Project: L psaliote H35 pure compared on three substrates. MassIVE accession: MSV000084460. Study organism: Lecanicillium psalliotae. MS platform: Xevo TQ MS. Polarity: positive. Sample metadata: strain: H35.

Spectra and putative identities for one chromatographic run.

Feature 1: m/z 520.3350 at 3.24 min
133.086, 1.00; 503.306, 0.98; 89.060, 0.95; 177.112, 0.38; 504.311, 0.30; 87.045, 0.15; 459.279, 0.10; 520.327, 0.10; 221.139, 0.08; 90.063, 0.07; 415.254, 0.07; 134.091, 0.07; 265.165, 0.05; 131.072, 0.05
Formula C22H46O12, ion [M+NH4]+. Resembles undecaethylene glycol (OCCOCCOCCOCCOCCOCCOCCOCCOCCOCCOCCO) but not peak for peak; possibly an isomer. Compound class: Organooxygen compounds.
Peak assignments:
m/z 503.306 C22H47O12+ (NH3 lost)
m/z 221.139 C10H21O5+
m/z 177.112 C8H17O4+
m/z 133.086 C6H13O3+
m/z 89.060 C4H9O2+
m/z 87.045 C4H7O2+

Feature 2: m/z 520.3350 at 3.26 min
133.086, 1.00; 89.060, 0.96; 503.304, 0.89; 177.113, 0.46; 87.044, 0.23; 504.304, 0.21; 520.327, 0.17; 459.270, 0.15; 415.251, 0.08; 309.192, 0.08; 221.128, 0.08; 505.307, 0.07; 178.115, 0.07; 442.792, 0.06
The ion is C22H50NO12+. Likely class: Organooxygen compounds. (p = 1.00).
Peak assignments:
m/z 504.304 C21H46NO12+ (CH4 lost)
m/z 177.113 C8H17O4+
m/z 133.086 C6H13O3+
m/z 89.060 C4H9O2+
m/z 87.044 C4H7O2+

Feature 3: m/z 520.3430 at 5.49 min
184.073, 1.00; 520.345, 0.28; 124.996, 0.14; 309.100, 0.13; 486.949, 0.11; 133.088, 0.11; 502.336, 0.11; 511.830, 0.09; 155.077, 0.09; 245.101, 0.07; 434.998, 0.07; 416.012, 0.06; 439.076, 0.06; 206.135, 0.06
lysophosphatidylcholine; LPC 18:2; C26H50NO7P; [M+H]+. Double-bond position and branching are not determined.
Peak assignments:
m/z 520.345 C26H51NO7P+ precursor
m/z 184.073 C5H15NO4P+

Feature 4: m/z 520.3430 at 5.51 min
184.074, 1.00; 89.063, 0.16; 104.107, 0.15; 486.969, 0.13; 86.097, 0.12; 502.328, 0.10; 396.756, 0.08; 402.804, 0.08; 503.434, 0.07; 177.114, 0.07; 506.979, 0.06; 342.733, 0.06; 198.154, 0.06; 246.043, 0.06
Fragments are those of a lysophosphatidylcholine. Mass fits LPC 18:2, C26H50NO7P, as [M+H]+.
Peak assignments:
m/z 502.328 C26H49NO6P+ (H2O lost)
m/z 184.074 C5H15NO4P+
m/z 104.107 C5H14NO+
m/z 86.097 C5H12N+

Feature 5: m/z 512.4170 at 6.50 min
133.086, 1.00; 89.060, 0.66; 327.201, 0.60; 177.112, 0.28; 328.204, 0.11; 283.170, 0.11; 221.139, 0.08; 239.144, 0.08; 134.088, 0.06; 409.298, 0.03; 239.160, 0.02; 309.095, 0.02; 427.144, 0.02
Likely formula C26H54O8 ([M+NH4]+, ion C26H58NO8+). Likely class: Organooxygen compounds. (p = 0.92).
Peak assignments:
m/z 327.201 C14H31O8+
m/z 221.139 C10H21O5+
m/z 177.112 C8H17O4+
m/z 133.086 C6H13O3+
m/z 89.060 C4H9O2+
Possible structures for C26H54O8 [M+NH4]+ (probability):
0.38 Dodecylheptaglycol, CCCCCCCCCCCCOCCOCCOCCOCCOCCOCCOCCO
0.04 CCCCCCCCCCC(C)OCCOCCOCCOCCOCCOCCOCCO (in silico)
0.04 CCCCCCCC(CCCC)OCCOCCOCCOCCOCCOCCOCCO
0.54 other

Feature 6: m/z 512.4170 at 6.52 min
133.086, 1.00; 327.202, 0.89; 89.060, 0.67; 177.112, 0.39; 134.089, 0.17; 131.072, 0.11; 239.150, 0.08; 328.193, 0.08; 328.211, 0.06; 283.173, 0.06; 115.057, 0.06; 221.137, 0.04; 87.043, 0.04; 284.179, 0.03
Likely formula C26H54O8 ([M+NH4]+, ion C26H58NO8+). Likely class: Organooxygen compounds. (p = 0.92).
Peak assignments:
m/z 327.202 C14H31O8+
m/z 239.150 C10H23O6+
m/z 177.112 C8H17O4+
m/z 133.086 C6H13O3+
m/z 89.060 C4H9O2+
Possible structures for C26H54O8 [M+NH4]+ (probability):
0.38 Dodecylheptaglycol, CCCCCCCCCCCCOCCOCCOCCOCCOCCOCCOCCO
0.04 CCCCCCCCCCC(C)OCCOCCOCCOCCOCCOCCOCCO (in silico)
0.04 CCCCCCCC(CCCC)OCCOCCOCCOCCOCCOCCOCCO
0.54 other

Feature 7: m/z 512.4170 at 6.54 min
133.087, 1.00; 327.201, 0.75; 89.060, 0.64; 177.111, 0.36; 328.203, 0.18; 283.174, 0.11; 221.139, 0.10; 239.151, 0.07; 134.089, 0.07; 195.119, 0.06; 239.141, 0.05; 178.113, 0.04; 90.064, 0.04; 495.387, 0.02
Likely formula C26H54O8 ([M+NH4]+, ion C26H58NO8+). Likely class: Organooxygen compounds. (p = 0.93).
Peak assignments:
m/z 327.201 C14H31O8+
m/z 221.139 C10H21O5+
m/z 133.087 C6H13O3+
m/z 89.060 C4H9O2+
Possible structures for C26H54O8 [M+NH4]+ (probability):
0.38 Dodecylheptaglycol, CCCCCCCCCCCCOCCOCCOCCOCCOCCOCCOCCO
0.04 CCCCCCCCCCC(C)OCCOCCOCCOCCOCCOCCOCCO (in silico)
0.04 CCCCCCCC(CCCC)OCCOCCOCCOCCOCCOCCOCCO
0.54 other

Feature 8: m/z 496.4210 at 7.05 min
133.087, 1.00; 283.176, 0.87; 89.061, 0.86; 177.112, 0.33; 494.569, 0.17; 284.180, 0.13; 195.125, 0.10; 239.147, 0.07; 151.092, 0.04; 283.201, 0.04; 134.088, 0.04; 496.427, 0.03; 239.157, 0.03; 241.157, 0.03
Likely formula C26H54O7 ([M+NH4]+, ion C26H58NO7+). Likely class: Organooxygen compounds. (p = 0.90).
Peak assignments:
m/z 496.427 C26H58NO7+ precursor
m/z 283.176 C12H27O7+
m/z 195.125 C11H17NO2+•
Possible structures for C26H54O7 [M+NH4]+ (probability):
0.30 3,6,9,12,15,18-Hexaoxadotriacontan-1-ol, CCCCCCCCCCCCCCOCCOCCOCCOCCOCCOCCO
0.07 CCCCCCCCCCCCC(C)OCCOCCOCCOCCOCCOCCO (in silico)
0.63 other
